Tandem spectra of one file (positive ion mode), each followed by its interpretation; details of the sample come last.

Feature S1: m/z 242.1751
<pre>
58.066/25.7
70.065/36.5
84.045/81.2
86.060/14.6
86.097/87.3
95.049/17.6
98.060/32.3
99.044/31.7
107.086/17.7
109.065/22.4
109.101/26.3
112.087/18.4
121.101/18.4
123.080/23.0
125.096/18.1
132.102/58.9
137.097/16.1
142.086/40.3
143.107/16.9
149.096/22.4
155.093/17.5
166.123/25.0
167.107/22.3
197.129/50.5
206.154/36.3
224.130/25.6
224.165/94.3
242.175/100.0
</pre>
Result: C13H24NO3+; most likely C13H23NO3 as [M+H]+. No structure assigned. Retention 0.7 min.
Peak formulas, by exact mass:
- 58.066 C3H8N+
- 70.065 C4H8N+
- 84.045 C4H6NO+
- 86.060 C4H8NO+
- 86.097 C5H12N+
- 95.049 C6H7O+
- 98.060 C5H8NO+
- 99.044 C5H7O2+
- 107.086 C8H11+
- 109.065 C7H9O+
- 109.101 C8H13+
- 121.101 C9H13+
- 123.080 C8H11O+
- 125.096 C8H13O+
- 132.102 C6H14NO2+
- 137.097 C9H13O+
- 142.086 C7H12NO2+
- 143.107 C8H15O2+ (loss of C5H9NO)
- 149.096 C10H13O+ (loss of C3H11NO2)
- 166.123 C10H16NO+ (loss of C3H8O2)
- 167.107 C10H15O2+ (loss of C3H9NO)
- 206.154 C13H20NO+ (loss of 2 H2O)
- 224.165 C13H22NO2+ (loss of H2O)
- 242.175 C13H24NO3+ precursor
Chance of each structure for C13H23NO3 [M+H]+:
- 2-[[(E)-hept-2-enoyl]amino]-4-methylpentanoic acid, CCCCC=CC(=O)NC(CC(C)C)C(=O)O (13%)
- none of these (87%)

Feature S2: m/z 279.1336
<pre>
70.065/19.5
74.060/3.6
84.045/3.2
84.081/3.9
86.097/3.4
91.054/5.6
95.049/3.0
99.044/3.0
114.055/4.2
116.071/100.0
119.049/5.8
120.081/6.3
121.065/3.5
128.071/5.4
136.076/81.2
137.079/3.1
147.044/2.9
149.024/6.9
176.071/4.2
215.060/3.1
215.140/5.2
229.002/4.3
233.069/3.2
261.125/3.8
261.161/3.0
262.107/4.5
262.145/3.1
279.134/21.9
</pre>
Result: [M+H]+ of C14H18N2O4. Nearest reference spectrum tyrosyl-proline, NC(Cc1ccc(O)cc1)C(=O)N1CCCC1C(=O)O; the fit is partial, so an isomer is as likely. Retention 0.7 min.
Peak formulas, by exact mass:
- 70.065 C4H8N+
- 84.045 C4H6NO+
- 84.081 C5H10N+
- 86.097 C5H12N+
- 91.054 C7H7+
- 114.055 C5H8NO2+
- 116.071 C5H10NO2+
- 119.049 C8H7O+
- 120.081 C8H10N+
- 121.065 C8H9O+
- 136.076 C8H10NO+
- 147.044 C9H7O2+
- 149.024 C8H5O3+
- 262.107 C14H16NO4+ (loss of NH3)
- 279.134 C14H19N2O4+ precursor

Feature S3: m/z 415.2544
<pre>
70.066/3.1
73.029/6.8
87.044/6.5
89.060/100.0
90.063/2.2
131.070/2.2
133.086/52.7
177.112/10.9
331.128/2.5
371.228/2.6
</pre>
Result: Formula C18H38O10, ion [M+H]+. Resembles Nonaethylene glycol (OCCOCCOCCOCCOCCOCCOCCOCCOCCO) but not peak for peak; possibly an isomer. Retention 0.7 min.
Peak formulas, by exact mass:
- 87.044 C4H7O2+
- 89.060 C4H9O2+
- 131.070 C6H11O3+
- 133.086 C6H13O3+
- 177.112 C8H17O4+
- 371.228 C16H35O9+ (loss of C2H4O)

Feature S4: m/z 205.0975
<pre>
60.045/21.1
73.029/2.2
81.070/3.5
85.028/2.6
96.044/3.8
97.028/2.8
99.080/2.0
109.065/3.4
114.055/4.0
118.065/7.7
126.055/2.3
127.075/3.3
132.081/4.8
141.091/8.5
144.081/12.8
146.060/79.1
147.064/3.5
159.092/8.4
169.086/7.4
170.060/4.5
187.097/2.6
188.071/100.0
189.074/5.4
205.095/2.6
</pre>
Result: Level 3: C11H12N2O2 | [M+H]+ | Tryptophan or isomer | NC(Cc1c[nH]c2ccccc12)C(=O)O The spectrum does not separate it from O=C(O)CNCc1c[nH]c2ccccc12. Retention 0.7 min.
Peak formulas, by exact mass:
- 118.065 C8H8N+ (loss of C3H5NO2)
- 132.081 C9H10N+ (loss of C2H3NO2)
- 144.081 C10H10N+ (loss of CH3NO2)
- 146.060 C9H8NO+ (loss of C2H5NO)
- 159.092 C10H11N2+ (loss of CH2O2)
- 170.060 C11H8NO+ (loss of H2O + NH3)
- 188.071 C11H10NO2+ (loss of NH3)
- 205.095 C11H13N2O2+ precursor

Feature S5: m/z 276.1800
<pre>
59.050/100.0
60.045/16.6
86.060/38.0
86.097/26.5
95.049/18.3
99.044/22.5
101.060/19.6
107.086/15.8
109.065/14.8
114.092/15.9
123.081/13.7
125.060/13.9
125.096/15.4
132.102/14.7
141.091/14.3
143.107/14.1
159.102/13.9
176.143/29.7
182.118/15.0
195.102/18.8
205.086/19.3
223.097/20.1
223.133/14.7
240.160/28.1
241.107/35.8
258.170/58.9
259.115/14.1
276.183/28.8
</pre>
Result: Composition C13H26NO5+; not identified further. Retention 0.7 min.
Peak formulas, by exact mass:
- 59.050 C3H7O+
- 60.045 C2H6NO+
- 86.060 C4H8NO+
- 86.097 C5H12N+
- 95.049 C6H7O+
- 99.044 C5H7O2+
- 101.060 C5H9O2+
- 107.086 C8H11+
- 109.065 C7H9O+
- 114.092 C6H12NO+
- 123.081 C8H11O+
- 125.060 C7H9O2+
- 125.096 C8H13O+
- 132.102 C6H14NO2+
- 141.091 C8H13O2+
- 143.107 C8H15O2+
- 159.102 C8H15O3+
- 176.143 C12H18N+
- 182.118 C10H16NO2+ (loss of C3H10O3)
- 195.102 C11H15O3+ (loss of C2H11NO2)
- 223.133 C13H19O3+ (loss of 2 H2O + NH3)
- 240.160 C13H22NO3+ (loss of 2 H2O)
- 258.170 C13H24NO4+ (loss of H2O)
- 276.183 C13H26NO5+ precursor

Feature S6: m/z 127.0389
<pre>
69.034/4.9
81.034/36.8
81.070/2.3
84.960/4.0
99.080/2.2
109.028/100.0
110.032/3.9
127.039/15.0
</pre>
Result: Composition C6H7O3+; not identified further. Retention 0.8 min.
Peak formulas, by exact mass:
- 69.034 C4H5O+ (loss of C2H2O2)
- 81.034 C5H5O+ (loss of CH2O2)
- 109.028 C6H5O2+ (loss of H2O)
- 127.039 C6H7O3+ precursor

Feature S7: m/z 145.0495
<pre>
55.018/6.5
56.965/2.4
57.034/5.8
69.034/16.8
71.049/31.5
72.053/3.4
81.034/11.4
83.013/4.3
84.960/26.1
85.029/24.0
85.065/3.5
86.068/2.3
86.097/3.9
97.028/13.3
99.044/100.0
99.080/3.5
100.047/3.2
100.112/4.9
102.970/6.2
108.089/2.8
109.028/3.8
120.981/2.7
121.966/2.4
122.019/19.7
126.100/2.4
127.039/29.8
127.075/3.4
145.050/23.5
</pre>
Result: Level 3: related to the [M+H-H2O]+ ion of Monomethyl glutaric acid, COC(=O)CCCC(=O)O, with +O (+15.9949 Da). 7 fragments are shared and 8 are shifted. That gives C6H9O4+. The link is tentative. Retention 0.8 min.
Peak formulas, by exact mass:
- 55.018 C3H3O+ (loss of C3H6O3)
- 57.034 C3H5O+ (loss of C3H4O3)
- 69.034 C4H5O+ (loss of C2H4O3)
- 71.049 C4H7O+ (loss of C2H2O3)
- 81.034 C5H5O+ (loss of CH2O2 + H2O)
- 85.029 C4H5O2+ (loss of C2H4O2)
- 97.028 C5H5O2+ (loss of CH4O2)
- 99.044 C5H7O2+ (loss of CH2O2)
- 127.039 C6H7O3+ (loss of H2O)
- 145.050 C6H9O4+ precursor

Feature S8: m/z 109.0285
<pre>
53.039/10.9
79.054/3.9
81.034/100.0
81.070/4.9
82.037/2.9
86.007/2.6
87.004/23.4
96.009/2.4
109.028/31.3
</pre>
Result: Composition C6H5O2+; not identified further. Retention 0.8 min.
Peak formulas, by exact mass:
- 53.039 C4H5+ (loss of C2O2)
- 81.034 C5H5O+ (loss of CO)
- 109.028 C6H5O2+ precursor
Chance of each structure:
- 1,4-benzoquinone, O=C1C=CC(=O)C=C1 as [M+H]+ (27%)
- 5-Hydroxymethyl-2-furancarboxaldehyde, O=Cc1ccc(CO)o1 as [M+H-H2O]+ (10%)
- 1,2-Benzoquinone, O=C1C=CC=CC1=O as [M+H]+ (6%)
- none of these (57%)

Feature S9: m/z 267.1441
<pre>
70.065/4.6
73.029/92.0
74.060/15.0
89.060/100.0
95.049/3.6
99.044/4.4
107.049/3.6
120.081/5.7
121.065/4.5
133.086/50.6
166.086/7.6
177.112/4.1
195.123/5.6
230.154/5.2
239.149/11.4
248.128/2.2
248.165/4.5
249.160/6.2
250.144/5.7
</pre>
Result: C11H23O7+; most likely C11H22O7 as [M+H]+. No structure assigned. Retention 0.8 min.
Peak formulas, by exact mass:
- 73.029 C3H5O2+
- 89.060 C4H9O2+
- 99.044 C5H7O2+
- 121.065 C8H9O+
- 133.086 C6H13O3+
- 177.112 C8H17O4+ (loss of C3H6O3)
- 195.123 C8H19O5+ (loss of C3H4O2)
- 239.149 C10H23O6+ (loss of CO)
Chance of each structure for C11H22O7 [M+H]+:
- O=COCCOCCOCCOCCOCCO (in silico) (22%)
- none of these (78%)

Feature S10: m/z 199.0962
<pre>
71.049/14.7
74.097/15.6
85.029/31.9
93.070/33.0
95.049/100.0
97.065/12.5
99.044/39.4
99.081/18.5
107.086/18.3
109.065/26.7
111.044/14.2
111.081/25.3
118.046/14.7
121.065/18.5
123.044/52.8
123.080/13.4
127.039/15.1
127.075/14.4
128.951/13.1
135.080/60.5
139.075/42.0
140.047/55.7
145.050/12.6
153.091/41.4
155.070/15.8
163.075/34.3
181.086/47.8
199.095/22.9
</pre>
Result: C10H15O4+ fits the precursor and fragments; [M+H]+ of C10H14O4. Structure not assigned. Retention 0.9 min.
Peak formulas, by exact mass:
- 71.049 C4H7O+
- 85.029 C4H5O2+
- 93.070 C7H9+
- 95.049 C6H7O+
- 97.065 C6H9O+
- 99.044 C5H7O2+
- 99.081 C6H11O+
- 107.086 C8H11+ (loss of C2H4O4)
- 109.065 C7H9O+ (loss of C3H6O3)
- 111.044 C6H7O2+ (loss of C4H8O2)
- 111.081 C7H11O+ (loss of C3H4O3)
- 121.065 C8H9O+ (loss of C2H6O3)
- 123.044 C7H7O2+ (loss of C3H8O2)
- 123.080 C8H11O+ (loss of C2H4O3)
- 127.039 C6H7O3+ (loss of C4H8O)
- 127.075 C7H11O2+ (loss of C3H4O2)
- 135.080 C9H11O+ (loss of CH2O2 + H2O)
- 139.075 C8H11O2+ (loss of C2H4O2)
- 140.047 C7H8O3+•
- 145.050 C6H9O4+ (loss of C4H6)
- 153.091 C9H13O2+ (loss of CH2O2)
- 155.070 C8H11O3+ (loss of C2H4O)
- 163.075 C10H11O2+ (loss of 2 H2O)
- 181.086 C10H13O3+ (loss of H2O)
- 199.095 C10H15O4+ precursor

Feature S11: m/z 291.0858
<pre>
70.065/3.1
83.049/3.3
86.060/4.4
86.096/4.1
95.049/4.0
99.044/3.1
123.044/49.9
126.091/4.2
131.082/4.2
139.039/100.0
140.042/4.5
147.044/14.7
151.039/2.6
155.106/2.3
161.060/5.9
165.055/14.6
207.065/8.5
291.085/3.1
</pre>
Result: Neutral formula C15H14O6 ([M+H]+); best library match epicatechin, SMILES Oc1cc(C2Oc3cc(O)cc(O)c3CC2O)ccc1O. The isomer 3`,4,4`,5,7-Pentahydroxyflavan (Oc1cc(O)c2c(c1)OC(c1ccc(O)c(O)c1)CC2O) fits about as well. Retention 0.9 min.
Peak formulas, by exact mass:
- 95.049 C6H7O+
- 123.044 C7H7O2+
- 139.039 C7H7O3+
- 147.044 C9H7O2+
- 151.039 C8H7O3+
- 161.060 C10H9O2+
- 165.055 C9H9O3+
- 207.065 C11H11O4+ (loss of C4H4O2)
- 291.085 C15H15O6+ precursor

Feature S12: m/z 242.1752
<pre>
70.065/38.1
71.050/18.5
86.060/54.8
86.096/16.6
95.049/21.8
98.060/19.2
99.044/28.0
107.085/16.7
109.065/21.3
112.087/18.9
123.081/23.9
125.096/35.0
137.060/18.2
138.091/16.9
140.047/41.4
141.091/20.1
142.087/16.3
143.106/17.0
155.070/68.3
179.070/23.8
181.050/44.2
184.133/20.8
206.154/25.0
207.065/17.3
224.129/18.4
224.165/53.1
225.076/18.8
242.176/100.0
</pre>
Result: Composition C13H24NO3+; not identified further. Retention 0.9 min.
Peak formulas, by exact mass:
- 70.065 C4H8N+
- 71.050 C4H7O+
- 86.060 C4H8NO+
- 86.096 C5H12N+
- 95.049 C6H7O+
- 98.060 C5H8NO+
- 99.044 C5H7O2+
- 107.085 C8H11+
- 109.065 C7H9O+
- 123.081 C8H11O+
- 125.096 C8H13O+
- 138.091 C8H12NO+
- 140.047 C7H8O3+•
- 141.091 C8H13O2+
- 142.087 C7H12NO2+
- 143.106 C8H15O2+ (loss of C5H9NO)
- 155.070 C8H11O3+ (loss of C5H13N)
- 184.133 C10H18NO2+ (loss of C3H6O)
- 206.154 C13H20NO+ (loss of 2 H2O)
- 224.165 C13H22NO2+ (loss of H2O)
- 242.176 C13H24NO3+ precursor

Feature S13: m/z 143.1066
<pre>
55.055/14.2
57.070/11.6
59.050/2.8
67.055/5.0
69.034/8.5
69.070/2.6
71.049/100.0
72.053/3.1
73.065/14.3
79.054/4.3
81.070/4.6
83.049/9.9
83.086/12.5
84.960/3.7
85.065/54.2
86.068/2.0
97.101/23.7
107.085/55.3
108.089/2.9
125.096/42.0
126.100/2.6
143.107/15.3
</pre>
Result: Composition C8H15O2+; not identified further. Retention 0.9 min.
Peak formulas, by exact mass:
- 55.055 C4H7+ (loss of C4H8O2)
- 57.070 C4H9+ (loss of C4H6O2)
- 67.055 C5H7+ (loss of C3H8O2)
- 69.034 C4H5O+ (loss of C4H10O)
- 71.049 C4H7O+ (loss of C4H8O)
- 73.065 C4H9O+ (loss of C4H6O)
- 79.054 C6H7+ (loss of C2H8O2)
- 81.070 C6H9+ (loss of C2H6O2)
- 83.049 C5H7O+ (loss of C3H8O)
- 83.086 C6H11+ (loss of C2H4O2)
- 85.065 C5H9O+ (loss of C3H6O)
- 97.101 C7H13+ (loss of CH2O2)
- 107.085 C8H11+ (loss of 2 H2O)
- 125.096 C8H13O+ (loss of H2O)
- 143.107 C8H15O2+ precursor

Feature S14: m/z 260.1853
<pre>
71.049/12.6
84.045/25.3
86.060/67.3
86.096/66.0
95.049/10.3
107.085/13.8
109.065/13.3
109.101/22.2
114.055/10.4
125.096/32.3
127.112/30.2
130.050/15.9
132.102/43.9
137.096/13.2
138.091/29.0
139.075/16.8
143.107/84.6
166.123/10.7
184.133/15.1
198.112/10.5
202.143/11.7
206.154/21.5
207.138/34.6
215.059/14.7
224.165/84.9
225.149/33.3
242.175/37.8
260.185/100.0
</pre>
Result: Composition C13H26NO4+; not identified further. Retention 1.0 min.
Peak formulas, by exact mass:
- 71.049 C4H7O+
- 84.045 C4H6NO+
- 86.060 C4H8NO+
- 86.096 C5H12N+
- 95.049 C6H7O+
- 107.085 C8H11+
- 109.065 C7H9O+
- 109.101 C8H13+
- 114.055 C5H8NO2+
- 125.096 C8H13O+
- 127.112 C8H15O+
- 130.050 C5H8NO3+
- 132.102 C6H14NO2+
- 137.096 C9H13O+
- 138.091 C8H12NO+
- 139.075 C8H11O2+
- 143.107 C8H15O2+
- 166.123 C10H16NO+ (loss of C3H10O3)
- 184.133 C10H18NO2+ (loss of C3H8O2)
- 198.112 C10H16NO3+ (loss of C3H10O)
- 202.143 C10H20NO3+ (loss of C3H6O)
- 206.154 C13H20NO+ (loss of 3 H2O)
- 207.138 C13H19O2+ (loss of 2 H2O + NH3)
- 224.165 C13H22NO2+ (loss of 2 H2O)
- 225.149 C13H21O3+ (loss of H2O + NH3)
- 242.175 C13H24NO3+ (loss of H2O)
- 260.185 C13H26NO4+ precursor

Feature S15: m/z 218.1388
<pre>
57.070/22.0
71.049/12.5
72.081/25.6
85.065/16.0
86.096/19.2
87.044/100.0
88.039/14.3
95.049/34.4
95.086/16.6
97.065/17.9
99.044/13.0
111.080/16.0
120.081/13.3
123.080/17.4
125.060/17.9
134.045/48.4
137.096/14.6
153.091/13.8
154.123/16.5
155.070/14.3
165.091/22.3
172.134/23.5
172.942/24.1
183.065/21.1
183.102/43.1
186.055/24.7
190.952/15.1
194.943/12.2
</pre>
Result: Composition C10H20NO4+; not identified further. Retention 1.0 min.
Peak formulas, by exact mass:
- 57.070 C4H9+
- 71.049 C4H7O+
- 72.081 C4H10N+
- 85.065 C5H9O+
- 86.096 C5H12N+
- 87.044 C4H7O2+
- 88.039 C3H6NO2+
- 95.049 C6H7O+
- 95.086 C7H11+
- 97.065 C6H9O+
- 99.044 C5H7O2+
- 111.080 C7H11O+
- 120.081 C8H10N+ (loss of C2H10O4)
- 123.080 C8H11O+ (loss of C2H9NO3)
- 125.060 C7H9O2+ (loss of C3H11NO2)
- 134.045 C4H8NO4+ (loss of C6H12)
- 137.096 C9H13O+ (loss of CH7NO3)
- 153.091 C9H13O2+ (loss of CH7NO2)
- 154.123 C9H16NO+ (loss of CH2O2 + H2O)
- 155.070 C8H11O3+ (loss of C2H9NO)
- 165.091 C10H13O2+ (loss of 2 H2O + NH3)
- 172.134 C9H18NO2+ (loss of CH2O2)
- 183.102 C10H15O3+ (loss of H2O + NH3)

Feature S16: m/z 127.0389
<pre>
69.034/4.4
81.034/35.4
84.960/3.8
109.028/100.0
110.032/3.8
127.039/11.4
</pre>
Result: Composition C6H7O3+; not identified further. Retention 1.0 min.
Peak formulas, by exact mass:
- 69.034 C4H5O+ (loss of C2H2O2)
- 81.034 C5H5O+ (loss of CH2O2)
- 109.028 C6H5O2+ (loss of H2O)
- 127.039 C6H7O3+ precursor

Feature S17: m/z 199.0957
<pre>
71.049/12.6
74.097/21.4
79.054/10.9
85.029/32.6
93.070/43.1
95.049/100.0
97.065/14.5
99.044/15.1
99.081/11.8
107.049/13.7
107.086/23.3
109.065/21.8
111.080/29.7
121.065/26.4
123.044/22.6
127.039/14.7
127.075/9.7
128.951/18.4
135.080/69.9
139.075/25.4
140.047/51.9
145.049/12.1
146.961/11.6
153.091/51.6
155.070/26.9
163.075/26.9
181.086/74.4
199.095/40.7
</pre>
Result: Level 4: C10H14O4 | [M+H]+. Retention 1.0 min.
Peak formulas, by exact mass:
- 71.049 C4H7O+
- 79.054 C6H7+
- 85.029 C4H5O2+
- 93.070 C7H9+
- 95.049 C6H7O+
- 97.065 C6H9O+
- 99.044 C5H7O2+
- 99.081 C6H11O+
- 107.049 C7H7O+ (loss of C3H8O3)
- 107.086 C8H11+ (loss of C2H4O4)
- 109.065 C7H9O+ (loss of C3H6O3)
- 111.080 C7H11O+ (loss of C3H4O3)
- 121.065 C8H9O+ (loss of C2H6O3)
- 123.044 C7H7O2+ (loss of C3H8O2)
- 127.039 C6H7O3+ (loss of C4H8O)
- 127.075 C7H11O2+ (loss of C3H4O2)
- 135.080 C9H11O+ (loss of CH2O2 + H2O)
- 139.075 C8H11O2+ (loss of C2H4O2)
- 140.047 C7H8O3+•
- 145.049 C6H9O4+ (loss of C4H6)
- 153.091 C9H13O2+ (loss of CH2O2)
- 155.070 C8H11O3+ (loss of C2H4O)
- 163.075 C10H11O2+ (loss of 2 H2O)
- 181.086 C10H13O3+ (loss of H2O)
- 199.095 C10H15O4+ precursor

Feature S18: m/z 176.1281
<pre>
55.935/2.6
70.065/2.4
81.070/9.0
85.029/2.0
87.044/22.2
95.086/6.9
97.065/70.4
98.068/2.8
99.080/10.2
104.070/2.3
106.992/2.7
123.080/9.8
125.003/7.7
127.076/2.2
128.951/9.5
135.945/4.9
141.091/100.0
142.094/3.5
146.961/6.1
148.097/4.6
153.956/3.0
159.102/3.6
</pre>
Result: C8H18NO3+; most likely C8H14O3 as [M+NH4]+. No structure assigned. Retention 1.0 min.
Peak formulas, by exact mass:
- 81.070 C6H9+ (loss of C2H9NO3)
- 87.044 C4H7O2+ (loss of C4H11NO)
- 95.086 C7H11+ (loss of CH7NO3)
- 97.065 C6H9O+ (loss of C2H9NO2)
- 99.080 C6H11O+ (loss of C2H7NO2)
- 123.080 C8H11O+ (loss of 2 H2O + NH3)
- 141.091 C8H13O2+ (loss of H2O + NH3)
Chance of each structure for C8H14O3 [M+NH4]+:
- 5-ethyl-5-[(1R)-1-hydroxyethyl]oxolan-2-one, CCC1(C(C)O)CCC(=O)O1 (5%)
- 4-ethyl-5-oxohexanoic acid, CCC(CCC(=O)O)C(C)=O (5%)
- 6-(1-hydroxyethyl)-5-methyloxan-2-one, CC(O)C1OC(=O)CCC1C (4%)
- none of these (86%)

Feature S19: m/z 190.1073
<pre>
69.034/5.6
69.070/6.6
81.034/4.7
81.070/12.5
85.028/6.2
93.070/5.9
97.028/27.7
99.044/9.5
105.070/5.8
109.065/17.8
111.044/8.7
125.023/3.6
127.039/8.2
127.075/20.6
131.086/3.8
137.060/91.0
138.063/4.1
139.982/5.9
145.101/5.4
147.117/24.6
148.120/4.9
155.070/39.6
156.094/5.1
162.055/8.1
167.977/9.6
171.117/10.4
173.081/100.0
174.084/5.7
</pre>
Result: Composition C8H16NO4+; not identified further. Retention 1.0 min.
Peak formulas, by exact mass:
- 69.034 C4H5O+
- 69.070 C5H9+
- 81.034 C5H5O+
- 81.070 C6H9+
- 85.028 C4H5O2+
- 93.070 C7H9+ (loss of CH7NO4)
- 97.028 C5H5O2+ (loss of C3H11NO2)
- 99.044 C5H7O2+ (loss of C3H9NO2)
- 109.065 C7H9O+ (loss of CH7NO3)
- 111.044 C6H7O2+ (loss of C2H9NO2)
- 127.039 C6H7O3+ (loss of C2H9NO)
- 127.075 C7H11O2+ (loss of CH5NO2)
- 137.060 C8H9O2+ (loss of 2 H2O + NH3)
- 155.070 C8H11O3+ (loss of H2O + NH3)
- 173.081 C8H13O4+ (loss of NH3)

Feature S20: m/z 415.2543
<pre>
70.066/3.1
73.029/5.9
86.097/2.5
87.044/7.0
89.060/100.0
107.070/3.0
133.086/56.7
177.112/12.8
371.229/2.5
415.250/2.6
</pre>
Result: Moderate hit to Nonaethylene glycol, OCCOCCOCCOCCOCCOCCOCCOCCOCCO; C18H38O10 as [M+H]+. The formula is firmer than the structure. Retention 1.1 min.
Peak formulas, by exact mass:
- 87.044 C4H7O2+
- 89.060 C4H9O2+
- 107.070 C4H11O3+
- 133.086 C6H13O3+
- 177.112 C8H17O4+
- 371.229 C16H35O9+ (loss of C2H4O)
- 415.250 C18H39O10+ precursor

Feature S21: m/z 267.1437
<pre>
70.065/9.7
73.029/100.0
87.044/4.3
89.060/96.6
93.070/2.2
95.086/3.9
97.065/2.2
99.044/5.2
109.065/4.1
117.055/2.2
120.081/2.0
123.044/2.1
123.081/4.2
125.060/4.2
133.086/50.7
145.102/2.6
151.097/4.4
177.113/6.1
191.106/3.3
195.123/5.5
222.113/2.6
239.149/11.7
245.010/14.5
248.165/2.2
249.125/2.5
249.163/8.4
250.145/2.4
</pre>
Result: C11H23O7+; most likely C11H22O7 as [M+H]+. No structure assigned. Class: Carboxylic acids and derivatives. Retention 1.1 min.
Peak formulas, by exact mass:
- 73.029 C3H5O2+
- 87.044 C4H7O2+
- 89.060 C4H9O2+
- 99.044 C5H7O2+
- 109.065 C7H9O+
- 123.081 C8H11O+
- 125.060 C7H9O2+
- 133.086 C6H13O3+
- 151.097 C6H15O4+
- 177.113 C8H17O4+ (loss of C3H6O3)
- 195.123 C8H19O5+ (loss of C3H4O2)
- 239.149 C10H23O6+ (loss of CO)
Chance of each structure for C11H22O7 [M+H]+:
- O=COCCOCCOCCOCCOCCO (in silico) (22%)
- none of these (78%)

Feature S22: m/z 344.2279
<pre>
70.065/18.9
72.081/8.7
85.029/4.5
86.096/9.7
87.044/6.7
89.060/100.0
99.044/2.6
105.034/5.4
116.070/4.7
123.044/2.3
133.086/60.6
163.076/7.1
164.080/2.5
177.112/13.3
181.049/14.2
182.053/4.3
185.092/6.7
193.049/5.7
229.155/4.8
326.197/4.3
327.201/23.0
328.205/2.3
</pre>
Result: [M+NH4]+ of C14H30O8: heptaethylene glycol, OCCOCCOCCOCCOCCOCCOCCO. Class: Organooxygen compounds. Retention 1.1 min.
Peak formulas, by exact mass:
- 85.029 C4H5O2+
- 87.044 C4H7O2+
- 89.060 C4H9O2+ from *CCOCCO
- 105.034 C7H5O+
- 133.086 C6H13O3+ from *CCOCCOCCO
- 163.076 C10H11O2+
- 177.112 C8H17O4+ from *CCOCCOCCOCCO
- 327.201 C14H31O8+ (loss of NH3)
Chance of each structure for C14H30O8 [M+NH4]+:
- heptaethylene glycol, OCCOCCOCCOCCOCCOCCOCCO (95%)
- none of these (5%)

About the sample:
Source given for the study: environmental samples
MS platform: Q Exactive
Preparation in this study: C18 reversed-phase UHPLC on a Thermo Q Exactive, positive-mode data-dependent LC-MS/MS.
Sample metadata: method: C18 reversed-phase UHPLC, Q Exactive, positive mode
Title: EMP 500 Metabolomics
